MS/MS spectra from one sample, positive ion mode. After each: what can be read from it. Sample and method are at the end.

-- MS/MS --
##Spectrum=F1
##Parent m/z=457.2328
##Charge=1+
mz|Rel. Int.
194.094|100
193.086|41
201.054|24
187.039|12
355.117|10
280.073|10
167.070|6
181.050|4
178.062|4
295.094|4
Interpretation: Not annotated. RT = 6.0 min

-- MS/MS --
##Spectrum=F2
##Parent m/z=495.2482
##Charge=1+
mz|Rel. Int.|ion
248.128|100|C14H18NO3+
177.055|51|C10H9O3+
145.028|14|C9H5O2+
Interpretation: Ion formula C28H35N2O6+; adduct and structure open. Likely class: Cinnamic acids and derivatives. Estimated probability 0.98. RT = 6.1 min

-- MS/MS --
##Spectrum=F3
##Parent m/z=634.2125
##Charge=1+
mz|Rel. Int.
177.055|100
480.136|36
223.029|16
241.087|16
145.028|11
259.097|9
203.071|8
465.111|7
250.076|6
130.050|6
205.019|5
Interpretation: Not annotated. RT = 6.1 min

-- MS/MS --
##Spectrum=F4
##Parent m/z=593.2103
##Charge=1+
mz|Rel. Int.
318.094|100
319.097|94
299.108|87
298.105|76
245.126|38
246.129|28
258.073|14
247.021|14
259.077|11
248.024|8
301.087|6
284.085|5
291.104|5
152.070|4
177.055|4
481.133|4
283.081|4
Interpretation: Unknown. RT = 6.1 min

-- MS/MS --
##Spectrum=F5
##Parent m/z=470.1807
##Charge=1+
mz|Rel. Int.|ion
276.087|100|C14H14NO5+
248.092|27|C13H14NO4+
98.060|16|C5H8NO+
263.079|7|
233.068|7|
470.180|6|precursor
Interpretation: Level 4: C25H28NO8+. RT = 6.1 min

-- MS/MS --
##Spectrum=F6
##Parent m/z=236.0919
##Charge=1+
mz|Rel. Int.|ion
190.026|100|C10H6O4+•
162.031|50|C9H6O3+•
205.050|42|C11H9O4+ (loss of CH5N)
56.049|37|C3H6N+
58.029|35|C2H4NO+
119.049|28|C8H7O+
147.044|24|C9H7O2+ (loss of C3H7NO2)
175.040|20|
164.047|17|C9H8O3+•
179.070|14|C10H11O3+ (loss of C2H3NO)
87.062|14|
104.070|13|C4H10NO2+
91.054|12|C7H7+
133.104|11|
105.073|10|
115.094|10|
121.065|8|C8H9O+
149.061|8|
Interpretation: C12H14NO4+; most likely C12H13NO4 as [M+H]+. No structure assigned. Estimated probability 0.98. RT = 6.1 min.
Possible structures for C12H13NO4 [M+H]+ (probability): CNC(=O)C=Cc1cc2c(cc1OC)OCO2 (in silico) 0.13; other 0.87

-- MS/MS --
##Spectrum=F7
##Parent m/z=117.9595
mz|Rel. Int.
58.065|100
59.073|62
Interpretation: Unknown. RT = 6.1 min

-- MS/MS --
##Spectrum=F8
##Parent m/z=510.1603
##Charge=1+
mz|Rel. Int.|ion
191.034|100|C10H7O4+
72.081|60|C4H10N+
262.107|55|C14H16NO4+
98.060|15|C5H8NO+
163.039|5|C9H7O3+
Interpretation: Ion formula C23H28NO12+; adduct and structure open. Likely class: Cinnamic acids and derivatives. Estimated probability 0.96. RT = 6.1 min

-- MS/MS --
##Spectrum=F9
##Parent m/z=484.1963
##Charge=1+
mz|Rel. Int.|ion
259.061|100|C14H11O5+
231.066|37|C13H11O4+
413.125|14|
245.081|14|C14H13O4+
233.043|11|C12H9O5+
178.063|9|
72.081|9|C4H10N+
179.071|7|C10H11O3+
279.689|4|
262.928|4|
77.937|4|
Interpretation: Best ion formula, uncertain: C26H30NO8+. Estimated probability 0.51. RT = 6.1 min

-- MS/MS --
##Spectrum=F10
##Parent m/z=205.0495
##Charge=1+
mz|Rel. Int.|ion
162.031|100|C9H6O3+•
91.054|32|C7H7+
119.049|31|C8H7O+ (loss of C3H2O3)
190.026|26|C10H6O4+•
147.044|15|C9H7O2+ (loss of C2H2O2)
161.023|8|C9H5O3+ (loss of C2H4O)
55.018|4|C3H3O+
Interpretation: Ion formula C11H9O4+; adduct and structure open. Estimated probability 1.00. RT = 6.2 min

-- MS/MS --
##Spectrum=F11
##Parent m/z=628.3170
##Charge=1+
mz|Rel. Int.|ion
81.070|100|C6H9+
85.029|32|C4H5O2+
137.133|30|
97.029|23|C5H5O2+
115.040|18|C5H7O3+
87.044|13|C4H7O2+
145.051|10|
127.040|10|C6H7O3+
133.051|8|
95.086|6|C7H11+
79.054|5|C6H7+
Interpretation: C27H50NO15+; most likely C27H46O15 as [M+NH4]+. No structure assigned. Estimated probability 0.96. RT = 6.2 min

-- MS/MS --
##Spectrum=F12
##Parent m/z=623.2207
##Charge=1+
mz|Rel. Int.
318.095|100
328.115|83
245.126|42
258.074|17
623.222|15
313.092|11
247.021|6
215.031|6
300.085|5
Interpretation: No confident match or formula. RT = 6.2 min

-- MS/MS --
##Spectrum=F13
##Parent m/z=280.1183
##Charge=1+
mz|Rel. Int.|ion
86.096|100|C5H12N+
195.029|55|C9H7O5+ (loss of C5H11N)
112.075|20|C6H10NO+
69.070|20|C5H9+
280.119|11|precursor
107.012|8|
167.034|8|C8H7O4+
135.007|7|
98.060|7|C5H8NO+
153.018|5|C7H5O4+
Interpretation: Best ion formula, uncertain: C14H18NO5+. Estimated probability 0.84. RT = 6.3 min

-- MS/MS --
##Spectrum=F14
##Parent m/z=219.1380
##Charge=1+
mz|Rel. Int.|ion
135.080|100|C9H11O+ (loss of C5H8O)
107.085|79|C8H11+
83.049|18|C5H7O+
105.070|15|C8H9+
91.054|13|C7H7+
119.085|11|C9H11+
93.070|11|C7H9+
131.085|9|C10H11+ (loss of C4H8O2)
79.054|9|C6H7+
55.054|9|C4H7+
69.033|7|C4H5O+
173.133|7|C13H17+ (loss of CH2O2)
121.101|6|C9H13+ (loss of C5H6O2)
133.101|6|C10H13+ (loss of C4H6O2)
117.070|6|C9H9+
95.085|5|C7H11+
145.101|5|C11H13+ (loss of C3H6O2)
158.109|5|
Interpretation: Ion formula C14H19O2+; adduct and structure open. Estimated probability 1.00. RT = 6.4 min

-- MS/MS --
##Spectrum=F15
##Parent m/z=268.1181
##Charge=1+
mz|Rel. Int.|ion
150.091|100|C9H12NO+
72.081|31|C4H10N+
194.081|18|C10H12NO3+ (loss of C3H6O2)
98.060|16|C5H8NO+
151.003|13|
222.076|10|C11H12NO4+ (loss of C2H6O)
70.065|10|C4H8N+
79.018|8|C5H3O+
222.112|7|C12H16NO3+ (loss of CH2O2)
125.023|7|C6H5O3+
55.054|7|C4H7+
Interpretation: C13H18NO5+; most likely C13H17NO5 as [M+H]+. No structure assigned. Estimated probability 0.94. RT = 6.4 min

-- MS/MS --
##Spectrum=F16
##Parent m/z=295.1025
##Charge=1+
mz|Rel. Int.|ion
69.033|100|C4H5O+
85.028|52|C4H5O2+
97.028|41|C5H5O2+
87.044|25|C4H7O2+
57.033|23|C3H5O+
115.039|9|C5H7O3+
75.044|7|C3H7O2+
99.044|6|C5H7O2+
81.033|6|C5H5O+
59.049|6|C3H7O+
127.039|4|C6H7O3+
Interpretation: Ion formula C11H19O9+; adduct and structure open. Estimated probability 1.00. RT = 6.4 min

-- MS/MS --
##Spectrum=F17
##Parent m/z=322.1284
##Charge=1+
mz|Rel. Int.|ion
235.060|100|C12H11O5+ (loss of C4H9NO)
220.037|81|C11H8O5+•
179.034|33|C9H7O4+
163.039|31|C9H7O3+
250.108|29|C13H16NO4+ (loss of C3H4O2)
222.113|28|C12H16NO3+
112.076|26|C6H10NO+
139.039|23|C7H7O3+
86.096|21|C5H12N+
84.081|16|C5H10N+
69.070|12|C5H9+
220.133|11|C13H18NO2+
192.042|9|
248.128|7|C14H18NO3+ (loss of C2H2O3)
175.003|6|
98.060|5|C5H8NO+
205.073|5|
165.054|4|C9H9O3+
Interpretation: Ion formula C16H20NO6+; adduct and structure open. Estimated probability 0.97. RT = 6.4 min

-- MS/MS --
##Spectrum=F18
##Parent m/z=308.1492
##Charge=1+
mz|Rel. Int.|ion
237.076|100|C12H13O5+ (loss of C4H9N)
222.053|77|C11H10O5+•
98.060|24|C5H8NO+
207.029|22|C10H7O5+
205.050|13|C11H9O4+
177.055|12|C10H9O3+
204.042|7|
70.065|7|C4H8N+
72.081|6|C4H10N+
162.031|5|
194.058|5|
Interpretation: C16H22NO5+; most likely C16H21NO5 as [M+H]+. No structure assigned. Likely class: Cinnamic acids and derivatives. Estimated probability 0.99. RT = 6.4 min

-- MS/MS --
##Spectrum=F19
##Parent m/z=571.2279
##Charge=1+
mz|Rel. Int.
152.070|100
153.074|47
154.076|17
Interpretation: Unknown. RT = 6.5 min

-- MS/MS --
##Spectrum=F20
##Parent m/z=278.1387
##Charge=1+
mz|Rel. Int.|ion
207.065|100|C11H11O4+ (loss of C4H9N)
192.042|46|C10H8O4+•
98.060|20|C5H8NO+
175.039|13|C10H7O3+
70.065|7|C4H8N+
164.047|5|
193.049|5|C10H9O4+ (loss of C5H11N)
147.044|5|C9H7O2+
Interpretation: Ion formula C15H20NO4+; adduct and structure open. Likely class: Cinnamic acids and derivatives. Estimated probability 1.00. RT = 6.5 min

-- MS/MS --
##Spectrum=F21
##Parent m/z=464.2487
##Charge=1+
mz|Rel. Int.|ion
107.085|100|C8H11+
93.070|70|C7H9+
97.028|35|C5H5O2+
69.033|28|C4H5O+
87.044|23|C4H7O2+
115.039|19|C5H7O3+
135.117|17|C10H15+
85.028|17|C4H5O2+
91.054|11|C7H7+
79.054|7|C6H7+
95.049|7|C6H7O+
105.069|6|C8H9+
98.060|6|
385.032|5|
194.180|5|
184.938|5|
Interpretation: Ion formula C21H38NO10+; adduct and structure open. Likely class: Prenol lipids. Estimated probability 1.00. RT = 6.5 min

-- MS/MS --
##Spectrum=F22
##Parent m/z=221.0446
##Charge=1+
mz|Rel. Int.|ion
107.049|100|C7H7O+
135.044|77|C8H7O2+ (loss of C3H2O3)
163.039|71|C9H7O3+ (loss of C2H2O2)
206.021|44|C10H6O5+•
221.045|33|precursor
165.055|23|C9H9O3+ (loss of C2O2)
79.054|10|
178.026|8|
95.049|6|
133.028|5|C8H5O2+ (loss of C3H4O3)
91.054|4|C7H7+
Interpretation: Ion formula C11H9O5+; adduct and structure open. Estimated probability 1.00. RT = 6.5 min

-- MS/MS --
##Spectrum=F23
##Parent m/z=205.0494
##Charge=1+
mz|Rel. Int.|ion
162.031|100|C9H6O3+•
91.054|38|C7H7+
119.049|37|C8H7O+ (loss of C3H2O3)
190.026|27|C10H6O4+•
147.044|18|C9H7O2+ (loss of C2H2O2)
161.023|8|C9H5O3+ (loss of C2H4O)
175.039|4|C10H7O3+ (loss of CH2O)
55.018|4|C3H3O+
Interpretation: Ion formula C11H9O4+; adduct and structure open. Estimated probability 1.00. RT = 6.5 min

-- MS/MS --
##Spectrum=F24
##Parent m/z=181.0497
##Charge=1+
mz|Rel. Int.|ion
95.049|100|C6H7O+ (loss of C3H2O3)
123.044|60|C7H7O2+ (loss of C2H2O2)
138.031|38|C7H6O3+•
151.039|22|C8H7O3+ (loss of CH2O)
57.935|19|
116.972|17|
166.026|17|C8H6O4+•
65.038|14|C5H5+
67.054|9|C5H7+
70.942|7|
165.018|7|C8H5O4+ (loss of CH4)
111.968|6|
98.961|5|
141.055|5|
93.033|4|C6H5O+ (loss of C3H4O3)
Interpretation: Ion formula C9H9O4+; adduct and structure open. Likely class: Benzodioxoles. Estimated probability 1.00. RT = 6.5 min

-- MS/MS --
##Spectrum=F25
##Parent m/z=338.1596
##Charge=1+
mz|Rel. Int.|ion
149.023|100|C8H5O3+
86.096|84|C5H12N+
137.060|75|C8H9O2+
209.081|40|C11H13O4+
163.039|37|C9H7O3+
112.076|36|C6H10NO+
248.128|25|C14H18NO3+ (loss of C3H6O3)
181.050|18|C9H9O4+
84.081|13|C5H10N+
220.133|13|C13H18NO2+
177.055|13|C10H9O3+
207.028|12|C10H7O5+
179.034|11|C9H7O4+
69.070|10|C5H9+
121.028|9|C7H5O2+
175.003|8|
253.071|7|C12H13O6+ (loss of C5H11N)
153.055|6|C8H9O3+
Interpretation: Ion formula C17H24NO6+; adduct and structure open. Estimated probability 0.99. RT = 6.6 min

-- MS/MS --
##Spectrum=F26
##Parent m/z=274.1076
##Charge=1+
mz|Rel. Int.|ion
205.049|100|C11H9O4+ (loss of C4H7N)
190.026|85|C10H6O4+•
96.044|61|C5H6NO+
162.031|26|C9H6O3+•
68.049|22|C4H6N+
175.039|19|C10H7O3+ (loss of C5H9NO)
147.044|13|C9H7O2+
119.049|10|C8H7O+
191.034|5|C10H7O4+ (loss of C5H9N)
165.055|5|C9H9O3+
78.034|4|C5H4N+
Interpretation: Ion formula C15H16NO4+; adduct and structure open. Likely class: Benzodioxoles. Estimated probability 0.98. RT = 6.6 min

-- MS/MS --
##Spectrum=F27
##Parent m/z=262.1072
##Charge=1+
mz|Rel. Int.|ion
133.028|100|C8H5O2+
163.039|91|C9H7O3+ (loss of C5H9NO)
98.060|81|C5H8NO+
72.081|70|C4H10N+
191.034|65|C10H7O4+ (loss of C4H9N)
55.054|37|C4H7+
70.065|12|C4H8N+
135.044|8|C8H7O2+
Interpretation: Ion formula C14H16NO4+; adduct and structure open. Likely class: Benzodioxoles. Estimated probability 1.00. RT = 6.7 min

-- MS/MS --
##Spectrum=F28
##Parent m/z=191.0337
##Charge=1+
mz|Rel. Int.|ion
133.028|100|C8H5O2+ (loss of C2H2O2)
135.044|21|C8H7O2+ (loss of C2O2)
105.033|14|C7H5O+ (loss of C3H2O3)
133.065|10|
116.966|10|
163.036|9|
55.934|8|
109.101|8|
79.054|7|
105.070|7|
98.955|6|
77.038|6|C6H5+
107.085|6|
91.054|6|C7H7+ (loss of C3O4)
95.049|6|
67.054|5|
135.080|5|
109.064|5|
Interpretation: C10H7O4+; most likely C10H6O4 as [M+H]+. No structure assigned. Estimated probability 0.94. RT = 6.7 min.
Possible structures for C10H6O4 [M+H]+ (probability): [1,3]dioxolo[4,5-c]chromen-4-one, O=c1oc2ccccc2c2c1OCO2 0.06; Ayapin, O=c1ccc2cc3c(cc2o1)OCO3 0.04; other 0.90

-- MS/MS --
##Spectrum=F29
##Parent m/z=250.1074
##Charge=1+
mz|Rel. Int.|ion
72.044|100|C3H6NO+
190.026|58|C10H6O4+•
205.050|53|C11H9O4+ (loss of C2H7N)
162.031|22|C9H6O3+•
175.039|14|C10H7O3+ (loss of C3H9NO)
147.044|9|C9H7O2+
119.049|8|C8H7O+
Interpretation: C13H16NO4+; most likely C13H15NO4 as [M+H]+. No structure assigned. Likely class: Cinnamic acids and derivatives. Estimated probability 1.00. RT = 6.7 min.
Possible structures for C13H15NO4 [M+H]+ (probability): COc1cc2c(cc1C=CC(=O)N(C)C)OCO2 (in silico) 0.17; other 0.83

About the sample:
Species: Piper
Mass spectrometer: Orbitrap ID-X
Preparation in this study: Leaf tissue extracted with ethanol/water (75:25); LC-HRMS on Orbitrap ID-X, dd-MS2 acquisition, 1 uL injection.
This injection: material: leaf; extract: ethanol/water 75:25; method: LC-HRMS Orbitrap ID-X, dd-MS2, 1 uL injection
Data set: Piper Plants LC-HRMS Screening
Accession: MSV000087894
